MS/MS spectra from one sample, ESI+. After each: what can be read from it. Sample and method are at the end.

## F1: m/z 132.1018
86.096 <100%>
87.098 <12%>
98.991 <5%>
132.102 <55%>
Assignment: C6H14NO2+; most likely C6H13NO2 as [M+H]+. No structure assigned. Eluted at 5.0 min.
Ranked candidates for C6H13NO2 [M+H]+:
Isoleucine, CCC(C)C(N)C(=O)O: 30%
Leucine, CC(C)CC(N)C(=O)O: 5%
not listed: 65%
Annotated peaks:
132.102 C6H14NO2+ (precursor)
86.096 C5H12N+

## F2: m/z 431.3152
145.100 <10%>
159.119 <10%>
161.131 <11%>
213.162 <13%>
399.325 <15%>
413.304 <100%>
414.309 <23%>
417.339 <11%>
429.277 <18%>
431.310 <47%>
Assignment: Ion formula C27H43O4+; adduct and structure open. Eluted at 5.1 min.
Annotated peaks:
413.304 C27H41O3+
213.162 C16H21+
161.131 C12H17+
145.100 C11H13+

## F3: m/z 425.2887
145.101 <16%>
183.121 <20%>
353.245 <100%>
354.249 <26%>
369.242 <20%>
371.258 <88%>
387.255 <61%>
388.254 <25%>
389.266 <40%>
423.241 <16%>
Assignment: Ion formula C24H41O6+; adduct and structure open. Likely class: Steroids and steroid derivatives. Eluted at 5.1 min.
Annotated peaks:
389.266 C24H37O4+
371.258 C24H35O3+
353.245 C24H33O2+
145.101 C11H13+

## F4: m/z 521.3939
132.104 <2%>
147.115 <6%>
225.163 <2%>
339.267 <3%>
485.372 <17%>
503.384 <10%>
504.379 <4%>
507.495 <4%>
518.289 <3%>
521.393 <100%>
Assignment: Ion formula C30H53N2O5+; adduct and structure open. Likely class: Steroids and steroid derivatives. Eluted at 5.2 min.
Ranked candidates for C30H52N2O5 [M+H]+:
CC(CCC(=O)NCCCCCC(=O)NO)C1CCC2C3C(O)CC4CC(O)CCC4(C)C3CCC12C: 9%
Lys-CDCA, CC(CCC(=O)NC(CCCCN)C(=O)O)C1CCC2C3C(O)CC4CC(O)CCC4(C)C3CCC12C: 5%
CC(CCC(=O)NCCCCC(N)C(=O)O)C1CCC2C3C(O)CC4CC(O)CCC4(C)C3CCC12C (in silico): 5%
not listed: 81%
Annotated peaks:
521.393 C30H53N2O5+ (precursor)
503.384 C30H51N2O4+
485.372 C30H49N2O3+
339.267 C19H35N2O3+
225.163 C17H21+
147.115 C11H15+

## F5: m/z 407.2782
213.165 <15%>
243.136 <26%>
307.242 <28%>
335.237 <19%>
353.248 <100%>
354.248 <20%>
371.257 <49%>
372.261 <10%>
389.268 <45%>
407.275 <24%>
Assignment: Level 3: C24H38O5 | [M+H]+ | 3-alpha-7-beta-12-keto or isomer | CC(CCC(=O)O)C1CCC2C3C(O)CC4CC(O)CCC4(C)C3CC(=O)C12C. Eluted at 5.4 min.
Annotated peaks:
407.275 C24H39O5+ (precursor)
389.268 C24H37O4+
371.257 C24H35O3+
353.248 C24H33O2+
335.237 C24H31O+
307.242 C23H31+
213.165 C16H21+

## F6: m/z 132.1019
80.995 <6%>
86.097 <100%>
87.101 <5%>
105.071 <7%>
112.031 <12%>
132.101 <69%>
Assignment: C6H14NO2+; most likely C6H13NO2 as [M+H]+. No structure assigned. Likely class: Carboxylic acids and derivatives. Eluted at 5.6 min.
Ranked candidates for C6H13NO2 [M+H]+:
Leucine, CC(C)CC(N)C(=O)O: 45%
Isoleucine, CCC(C)C(N)C(=O)O: 9%
not listed: 46%
Annotated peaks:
132.101 C6H14NO2+ (precursor)
86.097 C5H12N+

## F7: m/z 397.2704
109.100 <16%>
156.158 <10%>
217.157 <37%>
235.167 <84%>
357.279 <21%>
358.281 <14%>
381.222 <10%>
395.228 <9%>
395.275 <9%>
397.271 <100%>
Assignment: Ion formula C24H38NaO3+; adduct and structure open. Another ion of the same compound would help confirm this. Eluted at 5.7 min.

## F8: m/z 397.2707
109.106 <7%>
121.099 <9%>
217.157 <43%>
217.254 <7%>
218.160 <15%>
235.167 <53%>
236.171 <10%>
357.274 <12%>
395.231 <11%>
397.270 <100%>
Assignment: Ion formula C24H38NaO3+; adduct and structure open. Another ion of the same compound would help confirm this. Eluted at 5.7 min.

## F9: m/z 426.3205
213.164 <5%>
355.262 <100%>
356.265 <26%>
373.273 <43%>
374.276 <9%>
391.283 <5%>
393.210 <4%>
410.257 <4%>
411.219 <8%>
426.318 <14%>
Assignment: Level 2: cholic acid | C24H40O5 | [M+NH4]+ | CC(CCC(=O)O)C1CCC2C3C(O)CC4CC(O)CCC4(C)C3CC(O)C12C. Eluted at 5.8 min.
Annotated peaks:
426.318 C24H44NO5+ (precursor)
391.283 C24H39O4+
373.273 C24H37O3+
355.262 C24H35O2+
213.164 C16H21+

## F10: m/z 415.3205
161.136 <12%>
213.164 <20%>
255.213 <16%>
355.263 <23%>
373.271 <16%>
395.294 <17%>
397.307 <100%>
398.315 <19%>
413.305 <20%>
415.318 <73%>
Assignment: Best ion formula, uncertain: C27H43O3+. Likely class: Steroids and steroid derivatives. Eluted at 5.9 min.
Annotated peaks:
415.318 C27H43O3+ (precursor)
397.307 C27H41O2+
373.271 C24H37O3+
355.263 C24H35O2+
213.164 C16H21+

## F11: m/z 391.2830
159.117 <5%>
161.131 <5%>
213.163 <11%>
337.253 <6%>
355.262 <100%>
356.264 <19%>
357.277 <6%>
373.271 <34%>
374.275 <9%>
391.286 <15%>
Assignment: Ion formula C24H39O4+; adduct and structure open. Likely class: Steroids and steroid derivatives. Eluted at 5.9 min.
Annotated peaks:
391.286 C24H39O4+ (precursor)
373.271 C24H37O3+
355.262 C24H35O2+
337.253 C24H33O+
213.163 C16H21+
161.131 C12H17+
159.117 C12H15+

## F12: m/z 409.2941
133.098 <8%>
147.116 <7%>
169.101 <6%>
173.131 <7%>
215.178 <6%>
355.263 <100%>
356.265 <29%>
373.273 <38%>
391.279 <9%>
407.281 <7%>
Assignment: Ion formula C24H41O5+; adduct and structure open. Likely class: Steroids and steroid derivatives. Eluted at 5.9 min.
Annotated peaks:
373.273 C24H37O3+
355.263 C24H35O2+
215.178 C16H23+
169.101 C13H13+
147.116 C11H15+

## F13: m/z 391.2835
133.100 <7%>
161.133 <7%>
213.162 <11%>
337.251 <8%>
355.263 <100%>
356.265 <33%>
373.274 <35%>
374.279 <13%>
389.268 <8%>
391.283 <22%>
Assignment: Ion formula C24H39O4+; adduct and structure open. Likely class: Steroids and steroid derivatives. May be an in-source fragment. Eluted at 6.0 min.
Annotated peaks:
391.283 C24H39O4+ (precursor)
373.274 C24H37O3+
355.263 C24H35O2+
337.251 C24H33O+
213.162 C16H21+
161.133 C12H17+
133.100 C10H13+

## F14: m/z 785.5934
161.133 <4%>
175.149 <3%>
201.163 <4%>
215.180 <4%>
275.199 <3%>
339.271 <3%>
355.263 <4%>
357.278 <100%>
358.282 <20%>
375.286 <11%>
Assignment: Ion formula C48H81O8+; adduct and structure open. Likely class: Steroids and steroid derivatives. Eluted at 6.0 min.
Ranked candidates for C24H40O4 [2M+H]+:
ChenoDeoxyCholic acid, CC(CCC(=O)O)C1CCC2C3C(O)CC4CC(O)CCC4(C)C3CCC12C: 30%
Hyodeoxycholic acid, CC(CCC(=O)O)C1CCC2C3CC(O)C4CC(O)CCC4(C)C3CCC12C: 6%
not listed: 64%
Annotated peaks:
375.286 C24H39O3+
357.278 C24H37O2+
355.263 C24H35O2+
161.133 C12H17+

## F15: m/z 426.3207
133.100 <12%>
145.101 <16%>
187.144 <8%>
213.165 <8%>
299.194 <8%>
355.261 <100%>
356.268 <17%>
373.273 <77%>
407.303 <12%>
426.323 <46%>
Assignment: Ion formula C24H44NO5+; adduct and structure open. Likely class: Steroids and steroid derivatives. Eluted at 6.0 min.
Ranked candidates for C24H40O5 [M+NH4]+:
cholic acid, CC(CCC(=O)O)C1CCC2C3C(O)CC4CC(O)CCC4(C)C3CC(O)C12C: 26%
1,3,12-Trihydroxycholan-24-oic acid, CC(CCC(=O)O)C1CCC2C3CCC4CC(O)CC(O)C4(C)C3CC(O)C12C: 5%
not listed: 69%
Annotated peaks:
426.323 C24H44NO5+ (precursor)
373.273 C24H37O3+
355.261 C24H35O2+
213.165 C16H21+
145.101 C11H13+
133.100 C10H13+

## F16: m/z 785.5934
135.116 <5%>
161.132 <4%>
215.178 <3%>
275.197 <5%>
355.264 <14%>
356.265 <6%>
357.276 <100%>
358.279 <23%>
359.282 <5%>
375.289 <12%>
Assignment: Ion formula C48H81O8+; adduct and structure open. Eluted at 6.0 min.
Ranked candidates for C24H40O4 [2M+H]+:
Deoxycholic acid, CC(CCC(=O)O)C1CCC2C3CCC4CC(O)CCC4(C)C3CC(O)C12C: 30%
ChenoDeoxyCholic acid, CC(CCC(=O)O)C1CCC2C3C(O)CC4CC(O)CCC4(C)C3CCC12C: 13%
Hyodeoxycholic acid, CC(CCC(=O)O)C1CCC2C3CC(O)C4CC(O)CCC4(C)C3CCC12C: 5%
CC(CCC(=O)O)C1CCC2C3CCC4CC(O)CCC4(C)C3C(O)CC12C: 4%
1beta,3alpha-Dihydroxy-5beta-cholan-24-oic Acid, CC(CCC(=O)O)C1CCC2C3CCC4CC(O)CC(O)C4(C)C3CCC12C: 3%
not listed: 45%
Annotated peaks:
375.289 C24H39O3+
357.276 C24H37O2+
355.264 C24H35O2+
135.116 C10H15+

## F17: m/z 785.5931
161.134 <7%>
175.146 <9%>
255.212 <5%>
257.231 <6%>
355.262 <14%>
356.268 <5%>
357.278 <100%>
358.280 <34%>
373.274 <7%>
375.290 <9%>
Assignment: Ion formula C48H81O8+; adduct and structure open. Eluted at 6.0 min.
Ranked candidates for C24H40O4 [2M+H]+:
Deoxycholic acid, CC(CCC(=O)O)C1CCC2C3CCC4CC(O)CCC4(C)C3CC(O)C12C: 30%
ChenoDeoxyCholic acid, CC(CCC(=O)O)C1CCC2C3C(O)CC4CC(O)CCC4(C)C3CCC12C: 13%
Hyodeoxycholic acid, CC(CCC(=O)O)C1CCC2C3CC(O)C4CC(O)CCC4(C)C3CCC12C: 5%
CC(CCC(=O)O)C1CCC2C3CCC4CC(O)CCC4(C)C3C(O)CC12C: 4%
1beta,3alpha-Dihydroxy-5beta-cholan-24-oic Acid, CC(CCC(=O)O)C1CCC2C3CCC4CC(O)CC(O)C4(C)C3CCC12C: 3%
not listed: 45%
Annotated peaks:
375.290 C24H39O3+
373.274 C24H37O3+
357.278 C24H37O2+
355.262 C24H35O2+
255.212 C19H27+
161.134 C12H17+

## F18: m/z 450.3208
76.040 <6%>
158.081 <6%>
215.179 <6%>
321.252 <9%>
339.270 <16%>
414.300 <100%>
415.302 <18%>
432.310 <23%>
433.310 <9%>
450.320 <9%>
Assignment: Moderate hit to Glycoursodeoxycholic acid, CC(CCC(=O)NCC(=O)O)C1CCC2C3C(O)CC4CC(O)CCC4(C)C3CCC12C; C26H43NO5 as [M+H]+. The formula is firmer than the structure. Ambiguous: Glycohyodeoxycholic acid (CC(CCC(=O)NCC(=O)O)C1CCC2C3CC(O)C4CC(O)CCC4(C)C3CCC12C) fits too. Eluted at 6.1 min.
Annotated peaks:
450.320 C26H44NO5+ (precursor)
432.310 C26H42NO4+
414.300 C26H40NO3+
339.270 C24H35O+
215.179 C16H23+
158.081 C7H12NO3+

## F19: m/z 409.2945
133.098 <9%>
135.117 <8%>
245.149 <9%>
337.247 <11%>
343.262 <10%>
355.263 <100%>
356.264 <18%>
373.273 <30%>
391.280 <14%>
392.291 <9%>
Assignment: Ion formula C24H41O5+; adduct and structure open. Likely class: Steroids and steroid derivatives. Eluted at 6.1 min.
Ranked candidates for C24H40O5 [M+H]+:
cholic acid, CC(CCC(=O)O)C1CCC2C3C(O)CC4CC(O)CCC4(C)C3CC(O)C12C: 7%
Muricholic acid, CC(CCC(=O)O)C1CCC2C3C(O)C(O)C4CC(O)CCC4(C)C3CCC12C: 4%
not listed: 89%
Annotated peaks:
391.280 C24H39O4+
373.273 C24H37O3+
355.263 C24H35O2+
343.262 C23H35O2+
135.117 C10H15+

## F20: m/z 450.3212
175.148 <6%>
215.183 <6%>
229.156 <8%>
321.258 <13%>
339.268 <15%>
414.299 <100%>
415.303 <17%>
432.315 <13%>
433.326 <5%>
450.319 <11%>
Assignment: Glycoursodeoxycholic acid, CC(CCC(=O)NCC(=O)O)C1CCC2C3C(O)CC4CC(O)CCC4(C)C3CCC12C or a close isomer (C26H43NO5, [M+H]+). Likely class: Steroids and steroid derivatives. Eluted at 6.1 min.
Annotated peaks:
450.319 C26H44NO5+ (precursor)
414.299 C26H40NO3+
339.268 C24H35O+
321.258 C24H33+
175.148 C13H19+

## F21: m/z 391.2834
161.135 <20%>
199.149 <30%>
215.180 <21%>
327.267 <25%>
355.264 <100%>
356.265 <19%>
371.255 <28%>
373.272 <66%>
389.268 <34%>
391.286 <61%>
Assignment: Ion formula C24H39O4+; adduct and structure open. Likely class: Steroids and steroid derivatives. Eluted at 6.1 min.
Annotated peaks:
391.286 C24H39O4+ (precursor)
373.272 C24H37O3+
355.264 C24H35O2+
327.267 C23H35O+
215.180 C16H23+
199.149 C15H19+

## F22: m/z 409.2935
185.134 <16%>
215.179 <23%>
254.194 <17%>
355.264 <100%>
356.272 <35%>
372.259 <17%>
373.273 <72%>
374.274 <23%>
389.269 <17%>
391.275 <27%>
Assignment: Ion formula C24H41O5+; adduct and structure open. Eluted at 6.1 min.
Annotated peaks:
373.273 C24H37O3+
355.264 C24H35O2+
215.179 C16H23+
185.134 C14H17+

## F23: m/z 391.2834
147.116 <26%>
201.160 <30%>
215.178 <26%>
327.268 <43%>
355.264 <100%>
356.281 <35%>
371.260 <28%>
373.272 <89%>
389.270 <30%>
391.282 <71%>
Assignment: Ion formula C24H39O4+; adduct and structure open. Likely class: Steroids and steroid derivatives. Eluted at 6.1 min.
Annotated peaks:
391.282 C24H39O4+ (precursor)
373.272 C24H37O3+
355.264 C24H35O2+
327.268 C23H35O+
215.178 C16H23+
147.116 C11H15+

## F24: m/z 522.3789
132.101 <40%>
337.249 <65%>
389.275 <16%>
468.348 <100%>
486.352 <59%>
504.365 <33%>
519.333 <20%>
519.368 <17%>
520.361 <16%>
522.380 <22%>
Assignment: Ion formula C30H52NO6+; adduct and structure open. Likely class: Steroids and steroid derivatives. Eluted at 6.3 min.
Ranked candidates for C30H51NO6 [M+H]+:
COC(=O)C(NC(=O)CCC(C)C1CCC2C3C(O)CC4CC(O)CCC4(C)C3CC(O)C12C)C(C)C: 20%
CC(CCC(=O)NCCCCCC(=O)O)C1CCC2C3C(O)CC4CC(O)CCC4(C)C3CC(O)C12C: 15%
CCOC(=O)CCCNC(=O)CCC(C)C1CCC2C3C(O)CC4CC(O)CCC4(C)C3CC(O)C12C: 6%
not listed: 59%
Annotated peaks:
522.380 C30H52NO6+ (precursor)
504.365 C30H50NO5+
468.348 C30H46NO3+
132.101 C6H14NO2+

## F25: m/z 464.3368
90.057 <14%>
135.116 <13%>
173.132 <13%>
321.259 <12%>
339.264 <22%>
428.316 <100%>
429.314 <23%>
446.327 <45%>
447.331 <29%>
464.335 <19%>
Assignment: C27H46NO5+; most likely C27H45NO5 as [M+H]+. No structure assigned. Likely class: Steroids and steroid derivatives. Eluted at 6.3 min.
Annotated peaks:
464.335 C27H46NO5+ (precursor)
446.327 C27H44NO4+
428.316 C27H42NO3+
321.259 C24H33+
173.132 C13H17+
135.116 C10H15+

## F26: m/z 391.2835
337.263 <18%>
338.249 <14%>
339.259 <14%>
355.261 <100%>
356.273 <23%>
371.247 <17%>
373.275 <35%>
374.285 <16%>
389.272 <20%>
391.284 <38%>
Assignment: Ion formula C24H39O4+; adduct and structure open. Likely class: Steroids and steroid derivatives. May be an in-source fragment. Eluted at 6.3 min.
Annotated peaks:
391.284 C24H39O4+ (precursor)
373.275 C24H37O3+
355.261 C24H35O2+

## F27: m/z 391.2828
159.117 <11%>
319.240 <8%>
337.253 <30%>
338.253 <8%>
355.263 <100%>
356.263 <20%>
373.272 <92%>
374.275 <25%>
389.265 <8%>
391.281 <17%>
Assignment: Ion formula C24H39O4+; adduct and structure open. Likely class: Steroids and steroid derivatives. May be an in-source fragment. Eluted at 6.3 min.
Annotated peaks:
391.281 C24H39O4+ (precursor)
373.272 C24H37O3+
355.263 C24H35O2+
337.253 C24H33O+
319.240 C24H31+
159.117 C12H15+

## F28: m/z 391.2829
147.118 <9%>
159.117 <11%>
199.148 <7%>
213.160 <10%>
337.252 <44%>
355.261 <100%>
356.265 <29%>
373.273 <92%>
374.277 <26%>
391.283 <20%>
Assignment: Ion formula C24H39O4+; adduct and structure open. May be an in-source fragment. Eluted at 6.3 min.
Annotated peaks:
391.283 C24H39O4+ (precursor)
373.273 C24H37O3+
355.261 C24H35O2+
337.252 C24H33O+
199.148 C15H19+
159.117 C12H15+
147.118 C11H15+

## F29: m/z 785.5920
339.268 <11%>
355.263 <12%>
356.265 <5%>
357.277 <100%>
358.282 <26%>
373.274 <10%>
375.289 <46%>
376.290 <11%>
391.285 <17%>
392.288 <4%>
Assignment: Ion formula C48H81O8+; adduct and structure open. Eluted at 6.3 min.
Annotated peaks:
391.285 C24H39O4+
375.289 C24H39O3+
373.274 C24H37O3+
357.277 C24H37O2+
355.263 C24H35O2+
339.268 C24H35O+

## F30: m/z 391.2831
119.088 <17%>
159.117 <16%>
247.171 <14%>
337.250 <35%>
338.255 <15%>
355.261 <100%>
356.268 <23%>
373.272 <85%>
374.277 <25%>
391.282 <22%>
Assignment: Ion formula C24H39O4+; adduct and structure open. Likely class: Steroids and steroid derivatives. May be an in-source fragment. Possibly an in-source product of F29. Eluted at 6.3 min.
Annotated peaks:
391.282 C24H39O4+ (precursor)
373.272 C24H37O3+
355.261 C24H35O2+
337.250 C24H33O+
247.171 C16H23O2+
159.117 C12H15+

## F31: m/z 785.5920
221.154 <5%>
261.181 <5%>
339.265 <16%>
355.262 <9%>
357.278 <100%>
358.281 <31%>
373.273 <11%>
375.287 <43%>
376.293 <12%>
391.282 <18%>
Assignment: Ion formula C48H81O8+; adduct and structure open. Likely class: Steroids and steroid derivatives. Eluted at 6.4 min.
Annotated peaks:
391.282 C24H39O4+
375.287 C24H39O3+
373.273 C24H37O3+
357.278 C24H37O2+
355.262 C24H35O2+
339.265 C24H35O+
221.154 C14H21O2+

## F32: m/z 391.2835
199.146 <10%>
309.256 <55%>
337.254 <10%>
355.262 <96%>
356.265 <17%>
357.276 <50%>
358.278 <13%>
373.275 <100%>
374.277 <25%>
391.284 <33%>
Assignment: Level 3: C24H38O4 | [M+H]+ | 12-Ketolithocholic acid or isomer | CC(CCC(=O)O)C1CCC2C3CCC4CC(O)CCC4(C)C3CC(=O)C12C. Compound class: Lipids and lipid-like molecules / Steroids and steroid derivatives. Eluted at 6.5 min.
Annotated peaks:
391.284 C24H39O4+ (precursor)
373.275 C24H37O3+
355.262 C24H35O2+
337.254 C24H33O+
309.256 C23H33+
199.146 C15H19+

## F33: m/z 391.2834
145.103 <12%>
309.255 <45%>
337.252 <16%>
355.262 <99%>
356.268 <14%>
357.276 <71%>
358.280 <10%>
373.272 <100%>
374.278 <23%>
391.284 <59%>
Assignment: C24H38O4, [M+H]+: 12-Ketolithocholic acid or an isomer (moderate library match). C12CCC(C(C)CCC(=O)O)C1(C)C(=O)CC1C2CCC2CC(O)CCC21C. Compound class: Lipids and lipid-like molecules > Steroids and steroid derivatives. Eluted at 6.5 min.
Annotated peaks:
391.284 C24H39O4+ (precursor)
373.272 C24H37O3+
355.262 C24H35O2+
337.252 C24H33O+
309.255 C23H33+

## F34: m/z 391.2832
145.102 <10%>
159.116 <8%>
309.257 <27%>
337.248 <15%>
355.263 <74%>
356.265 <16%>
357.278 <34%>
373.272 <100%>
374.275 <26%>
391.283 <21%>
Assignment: Level 3: C24H38O4 | [M+H]+ | 12-Ketolithocholic acid or isomer | C1(C(C)CCC(=O)O)CCC2C3CCC4CC(O)CCC4(C)C3CC(=O)C12C Could also be 3a,7k-chenodeoxy-cholic-acid (CC(CCC(=O)O)C1CCC2C3C(=O)CC4CC(O)CCC4(C)C3CCC12C). Class: Lipids and lipid-like molecules / Steroids and steroid derivatives. Eluted at 6.6 min.
Annotated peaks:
391.283 C24H39O4+ (precursor)
373.272 C24H37O3+
355.263 C24H35O2+
309.257 C23H33+
145.102 C11H13+

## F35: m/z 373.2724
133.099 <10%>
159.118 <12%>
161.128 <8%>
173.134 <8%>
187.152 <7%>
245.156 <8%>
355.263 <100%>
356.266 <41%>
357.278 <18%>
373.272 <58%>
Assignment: Ion formula C24H37O3+; adduct and structure open. Likely class: Steroids and steroid derivatives. Eluted at 6.6 min.
Annotated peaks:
373.272 C24H37O3+ (precursor)
355.263 C24H35O2+
245.156 C16H21O2+
159.118 C12H15+

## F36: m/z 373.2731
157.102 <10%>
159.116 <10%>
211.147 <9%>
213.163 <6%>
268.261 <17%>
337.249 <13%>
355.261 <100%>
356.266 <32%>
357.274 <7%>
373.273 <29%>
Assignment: Ion formula C24H37O3+; adduct and structure open. Likely class: Steroids and steroid derivatives. Eluted at 6.7 min.
Annotated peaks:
373.273 C24H37O3+ (precursor)
355.261 C24H35O2+
213.163 C16H21+
211.147 C16H19+
159.116 C12H15+
157.102 C12H13+

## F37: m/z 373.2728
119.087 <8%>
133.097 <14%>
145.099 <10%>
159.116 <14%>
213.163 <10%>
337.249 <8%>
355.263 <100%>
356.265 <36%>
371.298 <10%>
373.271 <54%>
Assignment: Ion formula C24H37O3+; adduct and structure open. Eluted at 6.7 min.
Annotated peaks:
373.271 C24H37O3+ (precursor)
355.263 C24H35O2+
337.249 C24H33O+
213.163 C16H21+
159.116 C12H15+

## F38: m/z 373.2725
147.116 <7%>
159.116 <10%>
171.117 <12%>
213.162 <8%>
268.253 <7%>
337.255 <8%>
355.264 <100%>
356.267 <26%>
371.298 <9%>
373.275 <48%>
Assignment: Ion formula C24H37O3+; adduct and structure open. Likely class: Steroids and steroid derivatives. Eluted at 6.7 min.
Annotated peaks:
373.275 C24H37O3+ (precursor)
355.264 C24H35O2+
337.255 C24H33O+
213.162 C16H21+
171.117 C13H15+
159.116 C12H15+
147.116 C11H15+

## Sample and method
Organism: Mus musculus
Acquired on: maXis
Study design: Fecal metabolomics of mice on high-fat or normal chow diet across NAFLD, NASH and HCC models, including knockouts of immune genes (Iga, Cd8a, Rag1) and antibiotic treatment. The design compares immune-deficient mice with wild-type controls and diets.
Extract: ethanol-water (9:1)
Material: feces
Genotype: Pigr knockout
Health: T1d, NASH driven HCC
Strain: C57Bl/6
Treatment: high-fat diet
Antibiotics: none
Method: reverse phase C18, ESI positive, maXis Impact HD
Time: 6 months
Study: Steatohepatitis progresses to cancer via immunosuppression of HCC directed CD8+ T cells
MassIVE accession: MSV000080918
